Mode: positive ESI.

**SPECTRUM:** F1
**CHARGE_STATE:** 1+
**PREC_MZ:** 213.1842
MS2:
mass 85.100 | rel 21
mass 95.090 | rel 42
mass 99.116 | rel 28 | label C7H15+
mass 111.120 | rel 27
mass 115.073 | rel 33
mass 121.102 | rel 16
mass 125.096 | rel 67 | label C8H13O+ loss of C5H12O
mass 129.126 | rel 34 | label C8H17O+ loss of C5H8O
mass 137.100 | rel 20
mass 157.124 | rel 44
mass 177.129 | rel 27
mass 177.165 | rel 100 | label C13H21+ loss of 2 H2O
mass 178.173 | rel 7
mass 195.142 | rel 28
mass 195.173 | rel 91 | label C13H23O+ loss of H2O
mass 213.183 | rel 96 | label C13H25O2+ (precursor)
Likely formula C13H24O2 ([M+H]+, ion C13H25O2+). Likely class: Lactones. It comes off at 373 s.
Candidates for C13H24O2 [M+H]+, with the chance of each: delta-Tridecalactone, CCCCCCCCC1CCCC(=O)O1 (0.18); 5-nonyloxolan-2-one, CCCCCCCCCC1CCC(=O)O1 (0.05); 8-hexyloxocan-2-one, CCCCCCC1CCCCCC(=O)O1 (0.03); not listed (0.74)

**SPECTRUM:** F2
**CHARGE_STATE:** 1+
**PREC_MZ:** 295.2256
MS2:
mass 79.055 | rel 4
mass 81.067 | rel 4
mass 91.053 | rel 5
mass 93.069 | rel 7 | label C7H9+
mass 95.086 | rel 4 | label C7H11+
mass 99.078 | rel 6
mass 123.117 | rel 7
mass 135.117 | rel 9 | label C10H15+
mass 151.081 | rel 5
mass 151.121 | rel 5
mass 151.151 | rel 5
mass 161.128 | rel 11
mass 163.114 | rel 7
mass 165.130 | rel 4
mass 168.147 | rel 4
mass 177.164 | rel 5
mass 179.141 | rel 73 | label C12H19O+
mass 180.143 | rel 7
mass 183.144 | rel 5
mass 195.132 | rel 4
mass 237.222 | rel 5
mass 259.205 | rel 6 | label C18H27O+ loss of 2 H2O
mass 276.202 | rel 6
mass 277.216 | rel 100 | label C18H29O2+ loss of H2O
mass 278.216 | rel 25
mass 279.234 | rel 11
mass 293.211 | rel 11
mass 295.223 | rel 57 | label C18H31O3+ (precursor)
[M+H]+ of C18H30O3. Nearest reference: FA 18:3;O; the fit is partial. It comes off at 365 s.

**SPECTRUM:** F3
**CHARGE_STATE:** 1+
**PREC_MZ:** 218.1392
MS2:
mass 99.046 | rel 18
mass 105.034 | rel 11 | label C7H5O+
mass 121.038 | rel 6
mass 127.071 | rel 2
mass 139.077 | rel 6
mass 144.077 | rel 10
mass 154.991 | rel 7
mass 167.111 | rel 13
mass 181.121 | rel 6
mass 183.102 | rel 100 | label C10H15O3+ loss of H2O + NH3
mass 184.112 | rel 19
mass 201.114 | rel 23
mass 218.137 | rel 14 | label C10H20NO4+ (precursor)
The ion is C10H20NO4+. It comes off at 118 s.

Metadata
Organism: Homo sapiens
Instrument: maXis
Preparation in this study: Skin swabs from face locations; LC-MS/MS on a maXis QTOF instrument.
Treatment: Colgate facial cleanser
Time: day 1, 4 hours after first use
Material: facial skin swab
Dataset: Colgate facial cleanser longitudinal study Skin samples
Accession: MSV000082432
